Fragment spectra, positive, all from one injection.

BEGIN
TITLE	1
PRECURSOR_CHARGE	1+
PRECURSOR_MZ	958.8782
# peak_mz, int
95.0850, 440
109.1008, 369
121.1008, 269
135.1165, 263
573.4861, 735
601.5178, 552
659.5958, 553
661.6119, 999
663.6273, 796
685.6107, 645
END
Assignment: triacylglycerol; TG 58:3; C61H112O6; [M+NH4]+. Retention 1798 s.
Assigned peaks: 95.0850: C7H11+; 109.1008: C8H13+; 121.1008: C9H13+; 135.1165: C10H15+; 573.4861: C37H65O4+; 601.5178: C39H69O4+; 659.5958: C43H79O4+; 661.6119: C43H81O4+; 663.6273: C43H83O4+; 685.6107: C45H81O4+

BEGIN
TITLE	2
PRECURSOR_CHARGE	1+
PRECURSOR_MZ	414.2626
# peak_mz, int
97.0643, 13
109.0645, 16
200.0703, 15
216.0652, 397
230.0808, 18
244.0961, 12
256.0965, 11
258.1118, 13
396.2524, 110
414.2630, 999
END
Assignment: C25H36NO4+; most likely C25H35NO4 as [M+H]+. No structure assigned. Retention 1801 s.
Candidates for C25H35NO4 [M+H]+, with the chance of each: CCC(C)CC(C)CCC1CCCC(c2c(O)c(-c3ccc(O)cc3)c[nH]c2=O)O1 0.21; CCC(C)CC(C)CCC1CCCC(c2c(O)c(-c3ccccc3)cn(O)c2=O)O1 (in silico) 0.04; something else 0.75
Assigned peaks: 216.0652: C12H10NO3+; 230.0808: C13H12NO3+; 396.2524: C25H34NO3+ (loss of H2O); 414.2630: C25H36NO4+ (precursor)

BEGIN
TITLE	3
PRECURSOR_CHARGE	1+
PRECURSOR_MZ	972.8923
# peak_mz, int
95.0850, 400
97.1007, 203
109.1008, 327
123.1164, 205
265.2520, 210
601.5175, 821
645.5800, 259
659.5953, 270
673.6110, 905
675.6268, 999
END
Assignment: triacylglycerol; TG 59:3; C62H114O6; [M+NH4]+. Retention 1809 s.
Assigned peaks: 95.0850: C7H11+; 97.1007: C7H13+; 109.1008: C8H13+; 123.1164: C9H15+; 265.2520: C18H33O+; 601.5175: C39H69O4+; 645.5800: C42H77O4+; 659.5953: C43H79O4+; 673.6110: C44H81O4+; 675.6268: C44H83O4+

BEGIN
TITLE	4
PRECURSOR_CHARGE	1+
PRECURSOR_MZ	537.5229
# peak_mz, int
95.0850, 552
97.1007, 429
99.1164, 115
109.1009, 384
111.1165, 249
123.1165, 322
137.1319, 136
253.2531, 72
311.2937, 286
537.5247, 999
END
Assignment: Formula only (level 4): ion C35H69O3+; adduct uncertain. Retention 1811 s.
Assigned peaks: 95.0850: C7H11+; 97.1007: C7H13+; 99.1164: C7H15+; 109.1009: C8H13+; 111.1165: C8H15+; 123.1165: C9H15+; 137.1319: C10H17+; 253.2531: C17H33O+; 311.2937: C20H39O2+; 537.5247: C35H69O3+ (precursor)

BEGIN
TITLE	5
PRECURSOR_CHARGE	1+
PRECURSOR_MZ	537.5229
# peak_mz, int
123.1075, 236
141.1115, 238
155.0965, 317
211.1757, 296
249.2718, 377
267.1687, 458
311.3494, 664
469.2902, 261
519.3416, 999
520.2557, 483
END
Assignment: No confident match or formula. Retention 1811 s.

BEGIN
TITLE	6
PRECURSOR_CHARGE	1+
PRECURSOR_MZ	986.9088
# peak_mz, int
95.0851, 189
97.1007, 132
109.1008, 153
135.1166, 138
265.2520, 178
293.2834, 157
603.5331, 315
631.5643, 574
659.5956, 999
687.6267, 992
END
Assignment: Level 3: TG 60:3 | C63H116O6 | [M+NH4]+. Retention 1815 s.
Assigned peaks: 95.0851: C7H11+; 97.1007: C7H13+; 109.1008: C8H13+; 135.1166: C10H15+; 265.2520: C18H33O+; 293.2834: C20H37O+; 603.5331: C39H71O4+; 631.5643: C41H75O4+; 659.5956: C43H79O4+; 687.6267: C45H83O4+

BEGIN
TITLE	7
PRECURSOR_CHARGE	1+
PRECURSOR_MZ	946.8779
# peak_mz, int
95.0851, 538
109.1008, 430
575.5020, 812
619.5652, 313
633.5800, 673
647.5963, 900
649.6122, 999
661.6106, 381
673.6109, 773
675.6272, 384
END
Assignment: Lipid: TG 57:2 (C60H112O6, [M+NH4]+). Retention 1816 s.
Assigned peaks: 95.0851: C7H11+; 109.1008: C8H13+; 575.5020: C37H67O4+; 619.5652: C40H75O4+; 633.5800: C41H77O4+; 647.5963: C42H79O4+; 649.6122: C42H81O4+; 661.6106: C43H81O4+; 673.6109: C44H81O4+; 675.6272: C44H83O4+

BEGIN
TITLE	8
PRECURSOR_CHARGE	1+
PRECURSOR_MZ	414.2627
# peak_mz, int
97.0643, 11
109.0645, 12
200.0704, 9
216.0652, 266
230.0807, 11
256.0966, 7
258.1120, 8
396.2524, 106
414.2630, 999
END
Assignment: C25H36NO4+; most likely C25H35NO4 as [M+H]+. No structure assigned. Retention 1818 s.
Candidates for C25H35NO4 [M+H]+, with the chance of each: CCC(C)CC(C)CCC1CCCC(c2c(O)c(-c3ccc(O)cc3)c[nH]c2=O)O1 0.21; CCC(C)CC(C)CCC1CCCC(c2c(O)c(-c3ccccc3)cn(O)c2=O)O1 (in silico) 0.04; something else 0.75
Assigned peaks: 97.0643: C6H9O+; 109.0645: C7H9O+; 216.0652: C12H10NO3+; 230.0807: C13H12NO3+; 396.2524: C25H34NO3+ (loss of H2O); 414.2630: C25H36NO4+ (precursor)

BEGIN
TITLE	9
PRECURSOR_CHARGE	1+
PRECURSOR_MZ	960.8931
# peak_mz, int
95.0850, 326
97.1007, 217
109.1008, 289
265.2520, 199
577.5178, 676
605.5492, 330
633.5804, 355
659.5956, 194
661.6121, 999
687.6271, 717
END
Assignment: [M+NH4]+ of TG 58:2, C61H114O6 (rule-based lipid annotation). Retention 1818 s.
Assigned peaks: 95.0850: C7H11+; 97.1007: C7H13+; 109.1008: C8H13+; 265.2520: C18H33O+; 577.5178: C37H69O4+; 605.5492: C39H73O4+; 633.5804: C41H77O4+; 659.5956: C43H79O4+; 661.6121: C43H81O4+; 687.6271: C45H83O4+

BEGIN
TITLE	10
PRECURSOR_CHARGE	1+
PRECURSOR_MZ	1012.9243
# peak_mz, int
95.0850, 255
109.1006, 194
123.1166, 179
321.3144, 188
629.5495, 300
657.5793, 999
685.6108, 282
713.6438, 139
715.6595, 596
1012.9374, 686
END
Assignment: triacylglycerol; TG 62:4; C65H118O6; [M+NH4]+. Retention 1821 s.
Assigned peaks: 95.0850: C7H11+; 109.1006: C8H13+; 123.1166: C9H15+; 321.3144: C22H41O+; 629.5495: C41H73O4+; 657.5793: C43H77O4+; 685.6108: C45H81O4+; 713.6438: C47H85O4+; 715.6595: C47H87O4+

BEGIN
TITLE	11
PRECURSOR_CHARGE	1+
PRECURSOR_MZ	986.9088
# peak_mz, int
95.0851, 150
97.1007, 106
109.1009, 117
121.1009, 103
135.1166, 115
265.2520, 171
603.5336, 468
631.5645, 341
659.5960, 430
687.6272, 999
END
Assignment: [M+NH4]+ of TG 60:3, C63H116O6 (rule-based lipid annotation). Retention 1823 s.
Assigned peaks: 95.0851: C7H11+; 97.1007: C7H13+; 109.1009: C8H13+; 121.1009: C9H13+; 135.1166: C10H15+; 265.2520: C18H33O+; 603.5336: C39H71O4+; 631.5645: C41H75O4+; 659.5960: C43H79O4+; 687.6272: C45H83O4+

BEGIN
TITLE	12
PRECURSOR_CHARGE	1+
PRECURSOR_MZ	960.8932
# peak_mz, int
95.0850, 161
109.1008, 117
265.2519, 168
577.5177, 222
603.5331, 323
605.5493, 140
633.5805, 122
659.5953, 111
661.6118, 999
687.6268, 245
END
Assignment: triacylglycerol; TG 58:2; C61H114O6; [M+NH4]+. Retention 1826 s.
Assigned peaks: 95.0850: C7H11+; 109.1008: C8H13+; 265.2519: C18H33O+; 577.5177: C37H69O4+; 603.5331: C39H71O4+; 605.5493: C39H73O4+; 633.5805: C41H77O4+; 659.5953: C43H79O4+; 661.6118: C43H81O4+; 687.6268: C45H83O4+

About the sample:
Source given for the study: soil microbial community
MS platform: LTQ Orbitrap Velos Pro
Treatment: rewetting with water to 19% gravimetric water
Material: arid grassland soil
Method: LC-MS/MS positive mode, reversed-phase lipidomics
Time: 10 min after wet-up
Data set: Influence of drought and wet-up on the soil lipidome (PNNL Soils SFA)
Tags: soil lipidomics, drought, wet-up
MassIVE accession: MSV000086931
